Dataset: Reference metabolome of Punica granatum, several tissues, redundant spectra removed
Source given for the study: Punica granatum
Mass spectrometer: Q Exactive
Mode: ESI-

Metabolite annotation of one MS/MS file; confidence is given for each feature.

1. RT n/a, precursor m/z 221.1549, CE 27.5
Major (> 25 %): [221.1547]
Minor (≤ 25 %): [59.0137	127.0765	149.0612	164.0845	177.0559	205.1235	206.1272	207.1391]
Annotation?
Ion formula C14H21O2-; adduct and structure open. Class: Benzene and substituted derivatives. (p = 1.00)

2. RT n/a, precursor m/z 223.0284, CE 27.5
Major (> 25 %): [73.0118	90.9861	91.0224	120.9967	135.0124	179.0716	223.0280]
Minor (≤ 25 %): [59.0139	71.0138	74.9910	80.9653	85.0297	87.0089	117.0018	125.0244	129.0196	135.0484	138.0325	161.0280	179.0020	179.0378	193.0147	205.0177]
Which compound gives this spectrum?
Ion C7H11O6S-, likely [M-H]- of C7H12O6S; structure open. (p = 0.74)

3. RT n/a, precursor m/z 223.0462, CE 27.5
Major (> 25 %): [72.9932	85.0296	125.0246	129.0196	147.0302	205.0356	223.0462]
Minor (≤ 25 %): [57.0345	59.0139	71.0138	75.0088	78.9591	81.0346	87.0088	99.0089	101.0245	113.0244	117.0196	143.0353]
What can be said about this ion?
Ion C7H11O8-, likely [M-H]- of C7H12O8; structure open. Class: Organooxygen compounds. (p = 0.91).
Ranked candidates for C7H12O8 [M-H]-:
2,3,5-trihydroxy-4-methoxyhexanedioic acid, COC(C(O)C(=O)O)C(O)C(O)C(=O)O, p=0.40
2,3,5,6-tetrahydroxyheptanedioic acid, O=C(O)C(O)C(O)CC(O)C(O)C(=O)O, p=0.05
2,3,4,5-tetrahydroxy-3-methylhexanedioic acid, CC(O)(C(O)C(=O)O)C(O)C(O)C(=O)O, p=0.04
2,3,4,5-tetrahydroxy-2-methylhexanedioic acid, CC(O)(C(=O)O)C(O)C(O)C(O)C(=O)O, p=0.03
not listed, p=0.48

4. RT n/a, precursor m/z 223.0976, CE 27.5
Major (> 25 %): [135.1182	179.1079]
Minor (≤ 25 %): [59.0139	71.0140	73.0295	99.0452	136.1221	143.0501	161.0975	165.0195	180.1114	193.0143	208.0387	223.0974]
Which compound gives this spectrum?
Ion C12H15O4-, likely [M-H]- of C12H16O4; structure open. (p = 0.96)

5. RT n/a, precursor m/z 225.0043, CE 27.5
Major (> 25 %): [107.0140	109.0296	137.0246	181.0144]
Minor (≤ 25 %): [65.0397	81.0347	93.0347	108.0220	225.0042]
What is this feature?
Ion C9H5O7-, likely [M-H]- of C9H6O7; structure open. (p = 0.97)

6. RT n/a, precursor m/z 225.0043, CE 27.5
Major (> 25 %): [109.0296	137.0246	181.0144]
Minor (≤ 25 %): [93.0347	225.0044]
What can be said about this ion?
Ion C9H5O7-, likely [M-H]- of C9H6O7; structure open. (p = 0.99)

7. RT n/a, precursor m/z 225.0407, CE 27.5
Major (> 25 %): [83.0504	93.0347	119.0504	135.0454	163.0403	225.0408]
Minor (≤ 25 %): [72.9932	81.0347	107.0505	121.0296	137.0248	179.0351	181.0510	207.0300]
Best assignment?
Ion C10H9O6-, likely [M-H]- of C10H10O6; structure open. (p = 0.96).
Ranked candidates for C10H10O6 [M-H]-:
O=C(O)C(O)(Cc1ccc(O)cc1)C(=O)O (in silico), p=0.11
not listed, p=0.89

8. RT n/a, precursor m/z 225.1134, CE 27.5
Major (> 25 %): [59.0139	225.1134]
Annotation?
Ion C12H17O4-, likely [M-H]- of C12H18O4; structure open. (p = 0.99).
Ranked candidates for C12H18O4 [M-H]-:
12-hydroxyjasmonic acid, O=C(O)CC1CCC(=O)C1CC=CCCO, p=0.42
4'-hydroxyjasmonic acid, CC(O)C=CCC1C(=O)CCC1CC(=O)O, p=0.06
not listed, p=0.52

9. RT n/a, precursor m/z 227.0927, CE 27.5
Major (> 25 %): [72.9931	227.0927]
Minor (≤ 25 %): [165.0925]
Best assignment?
Ion C11H15O5-, likely [M-H]- of C11H16O5; structure open. (p = 0.99).
Ranked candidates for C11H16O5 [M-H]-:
CC1=CC(=O)CC(C)(C)C1(O)C(O)C(=O)O (in silico), p=0.15
not listed, p=0.85

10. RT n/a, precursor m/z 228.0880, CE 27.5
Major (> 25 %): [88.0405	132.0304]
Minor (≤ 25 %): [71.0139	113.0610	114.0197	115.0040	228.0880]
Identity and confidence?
Ion C10H14NO5-, likely [M-H]- of C10H15NO5; structure open. Class: Carboxylic acids and derivatives. (p = 1.00).
Ranked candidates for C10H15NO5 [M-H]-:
CCC=CCC(=O)NC(CC(=O)O)C(=O)O (in silico), p=0.16
CC(C)=CCC(=O)NC(CC(=O)O)C(=O)O (in silico), p=0.04
not listed, p=0.80

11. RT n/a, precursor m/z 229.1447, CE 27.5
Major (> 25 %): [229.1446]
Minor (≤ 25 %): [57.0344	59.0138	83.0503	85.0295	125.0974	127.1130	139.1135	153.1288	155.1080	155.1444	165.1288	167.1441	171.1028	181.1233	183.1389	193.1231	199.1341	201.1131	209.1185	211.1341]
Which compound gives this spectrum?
Ion formula C12H21O4-; adduct and structure open. Class: Hydroxy acids and derivatives. (p = 1.00)

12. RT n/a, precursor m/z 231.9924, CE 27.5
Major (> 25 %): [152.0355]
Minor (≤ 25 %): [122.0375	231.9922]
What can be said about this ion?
Ion C7H6NO6S-, likely [M-H]- of C7H7NO6S; structure open. Class: Organic sulfuric acids and derivatives. (p = 1.00).
Ranked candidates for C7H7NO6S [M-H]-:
Cc1ccc(OS(=O)(=O)O)c([N+](=O)[O-])c1 (in silico), p=0.09
Cc1ccc([N+](=O)[O-])c(OS(=O)(=O)O)c1 (in silico), p=0.03
not listed, p=0.88

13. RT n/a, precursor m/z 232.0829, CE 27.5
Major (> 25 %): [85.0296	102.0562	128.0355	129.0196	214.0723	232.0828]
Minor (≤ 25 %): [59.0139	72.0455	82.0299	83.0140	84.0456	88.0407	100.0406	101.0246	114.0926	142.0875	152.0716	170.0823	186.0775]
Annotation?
Ion formula C9H14NO6-; adduct and structure open. Class: Carboxylic acids and derivatives. (p = 1.00)

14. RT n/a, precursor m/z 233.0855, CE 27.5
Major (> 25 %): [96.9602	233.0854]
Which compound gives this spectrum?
Ion C10H17O4S-, likely [M-H]- of C10H18O4S; structure open. (p = 0.96).
Ranked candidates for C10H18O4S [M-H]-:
[(3E,7E)-deca-3,7-dienyl] hydrogen sulfate, CCC=CCCC=CCCOS(=O)(=O)O, p=0.11
[(2E)-3,7-dimethylocta-2,6-dienyl] hydrogen sulfate, CC(C)=CCCC(C)=CCOS(=O)(=O)O, p=0.03
not listed, p=0.86

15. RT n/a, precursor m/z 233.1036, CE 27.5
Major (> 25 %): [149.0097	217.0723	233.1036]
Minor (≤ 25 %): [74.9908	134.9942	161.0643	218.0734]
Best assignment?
No annotation.

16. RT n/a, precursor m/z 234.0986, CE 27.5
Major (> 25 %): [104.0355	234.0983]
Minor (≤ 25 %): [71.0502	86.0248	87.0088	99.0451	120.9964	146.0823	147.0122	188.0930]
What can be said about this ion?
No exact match. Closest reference: Hopantenic acid, CC(C)(CO)C(O)C(=O)NCCCC(=O)O ([M-H]- 232.1190), shifted by +1.9793 (+O -CH2). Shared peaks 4, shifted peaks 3. Likely C9H17NO6, observed as [M-H]-. The scaffold is a hypothesis.

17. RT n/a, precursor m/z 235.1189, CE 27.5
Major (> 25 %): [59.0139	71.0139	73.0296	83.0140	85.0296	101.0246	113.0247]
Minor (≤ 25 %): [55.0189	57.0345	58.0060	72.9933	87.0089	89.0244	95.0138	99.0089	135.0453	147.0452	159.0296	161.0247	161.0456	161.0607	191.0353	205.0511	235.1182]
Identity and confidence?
Ion C10H19O6-, likely [M-H]- of C10H20O6; structure open. Class: Organooxygen compounds. (p = 0.98).
Ranked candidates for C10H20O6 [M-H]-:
2-(hydroxymethyl)-6-(2-methylpropoxy)oxane-3,4,5-triol, CC(C)COC1OC(CO)C(O)C(O)C1O, p=0.08
Butyl-a-glucopyranoside, CCCCOC1OC(CO)C(O)C(O)C1O, p=0.05
2,5-bis(hydroxymethyl)-2-(2-methylpropoxy)oxolane-3,4-diol, CC(C)COC1(CO)OC(CO)C(O)C1O, p=0.03
not listed, p=0.84

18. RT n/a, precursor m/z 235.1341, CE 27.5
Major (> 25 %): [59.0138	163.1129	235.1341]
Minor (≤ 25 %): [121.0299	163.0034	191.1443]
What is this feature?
Ion formula C14H19O3-; adduct and structure open. (p = 1.00)
